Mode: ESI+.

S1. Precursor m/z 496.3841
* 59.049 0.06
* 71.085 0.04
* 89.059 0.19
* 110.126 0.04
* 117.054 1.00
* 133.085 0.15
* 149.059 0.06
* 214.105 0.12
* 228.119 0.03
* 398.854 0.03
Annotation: C25H54NO8+; most likely C25H50O8 as [M+NH4]+. No structure assigned. Class: Carboxylic acids and derivatives. Estimated probability 0.96. RT = 20.2 min.
Peak assignments: 149.059: C9H9O2+; 133.085: C6H13O3+; 117.054: C5H9O3+; 89.059: C4H9O2+; 71.085: C5H11+; 59.049: C3H7O+
Ranked candidates for C25H50O8 [M+NH4]+: CCCCCCCCCCCCOCCOCCOCCOCCOCCOCC(=O)OC 0.55; none of these 0.45

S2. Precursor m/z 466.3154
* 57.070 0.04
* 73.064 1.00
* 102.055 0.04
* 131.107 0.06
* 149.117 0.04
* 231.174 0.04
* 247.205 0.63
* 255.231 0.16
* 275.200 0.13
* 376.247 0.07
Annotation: The ion is C26H44NO6+. Estimated probability 0.95. RT = 20.3 min.
Peak assignments: 376.247: C22H34NO4+ (loss of C4H10O2); 275.200: C18H27O2+ (loss of C8H17NO4); 255.231: C16H31O2+; 247.205: C17H27O+; 149.117: C7H17O3+; 131.107: C7H15O2+; 102.055: C4H8NO2+; 73.064: C4H9O+

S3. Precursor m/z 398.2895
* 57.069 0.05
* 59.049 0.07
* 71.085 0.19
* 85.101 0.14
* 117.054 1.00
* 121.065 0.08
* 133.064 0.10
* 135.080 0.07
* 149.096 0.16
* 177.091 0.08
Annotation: C22H40NO5+; most likely C22H36O5 as [M+NH4]+. No structure assigned. Estimated probability 0.97. RT = 20.5 min.
Peak assignments: 177.091: C11H13O2+; 149.096: C10H13O+; 135.080: C9H11O+; 133.064: C9H9O+; 121.065: C8H9O+; 117.054: C5H9O3+; 85.101: C6H13+; 71.085: C5H11+; 59.049: C3H7O+; 57.069: C4H9+

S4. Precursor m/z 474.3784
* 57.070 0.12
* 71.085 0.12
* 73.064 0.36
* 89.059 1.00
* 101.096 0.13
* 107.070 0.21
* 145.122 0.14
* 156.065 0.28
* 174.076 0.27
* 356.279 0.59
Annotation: The ion is C26H52NO6+. Estimated probability 0.94. RT = 21.4 min.
Peak assignments: 356.279: C20H38NO4+ (loss of C6H14O2); 174.076: C7H12NO4+; 156.065: C7H10NO3+; 145.122: C8H17O2+; 107.070: C4H11O3+; 101.096: C6H13O+; 73.064: C4H9O+; 71.085: C5H11+; 57.070: C4H9+

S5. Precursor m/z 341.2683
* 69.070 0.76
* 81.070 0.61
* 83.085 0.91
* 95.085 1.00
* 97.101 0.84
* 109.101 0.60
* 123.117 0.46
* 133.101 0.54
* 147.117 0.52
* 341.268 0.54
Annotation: The ion is C20H37O4+. Class: Fatty Acyls. Estimated probability 1.00. RT = 20.1 min.
Peak assignments: 341.268: precursor; 147.117: C11H15+ (loss of C9H22O4); 133.101: C10H13+; 123.117: C9H15+; 109.101: C8H13+; 97.101: C7H13+; 95.085: C7H11+; 83.085: C6H11+; 81.070: C6H9+; 69.070: C5H9+

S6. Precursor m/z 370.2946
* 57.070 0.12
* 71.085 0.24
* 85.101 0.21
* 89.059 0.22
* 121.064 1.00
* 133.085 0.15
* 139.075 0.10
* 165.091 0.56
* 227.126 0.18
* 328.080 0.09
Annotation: C21H40NO4+; most likely C21H36O4 as [M+NH4]+. No structure assigned. Class: Phenol ethers. Estimated probability 0.95. RT = 19.5 min.
Peak assignments: 165.091: C10H13O2+; 139.075: C8H11O2+; 121.064: C8H9O+; 85.101: C6H13+; 71.085: C5H11+; 57.070: C4H9+
Ranked candidates for C21H36O4 [M+NH4]+: CCCCCCC(C)(C)c1ccc(OCCOCCOCCO)cc1 0.29; none of these 0.71

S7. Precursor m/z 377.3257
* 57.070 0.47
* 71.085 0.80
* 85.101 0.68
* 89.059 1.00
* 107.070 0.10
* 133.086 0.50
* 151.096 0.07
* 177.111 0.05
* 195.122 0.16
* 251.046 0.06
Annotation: C21H45O5+; most likely C21H44O5 as [M+H]+. No structure assigned. Class: Organooxygen compounds. Estimated probability 0.97. RT = 19.6 min.
Peak assignments: 195.122: C8H19O5+ (loss of C13H26); 151.096: C6H15O4+; 107.070: C4H11O3+; 85.101: C6H13+; 71.085: C5H11+; 57.070: C4H9+
Ranked candidates for C21H44O5 [M+H]+: 2-[2-[2-(2-tridecoxyethoxy)ethoxy]ethoxy]ethanol, CCCCCCCCCCCCCOCCOCCOCCOCCO 0.57; none of these 0.43

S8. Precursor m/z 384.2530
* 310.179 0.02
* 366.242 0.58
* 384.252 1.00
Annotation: The ion is C24H34NO3+. Estimated probability 0.98. RT = 20.5 min.
Peak assignments: 384.252: precursor; 366.242: C24H32NO2+ (loss of H2O)
Ranked candidates: Aspergillin PZ, CC1=CC2C3C(CC(=O)C24C(=O)NC(CC(C)C)C4C1C)C1OC3(C)CCC1O as [M+H-H2O]+ 0.14; Trichoderone A, CC1=C2C3=CC4(C)OC5(CC(C)C)NC(=O)C3(C(=O)CC2CCCC1)C5C4C as [M+H]+ 0.07; none of these 0.79

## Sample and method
Acquired on: Q Exactive
Run type: blank
Project: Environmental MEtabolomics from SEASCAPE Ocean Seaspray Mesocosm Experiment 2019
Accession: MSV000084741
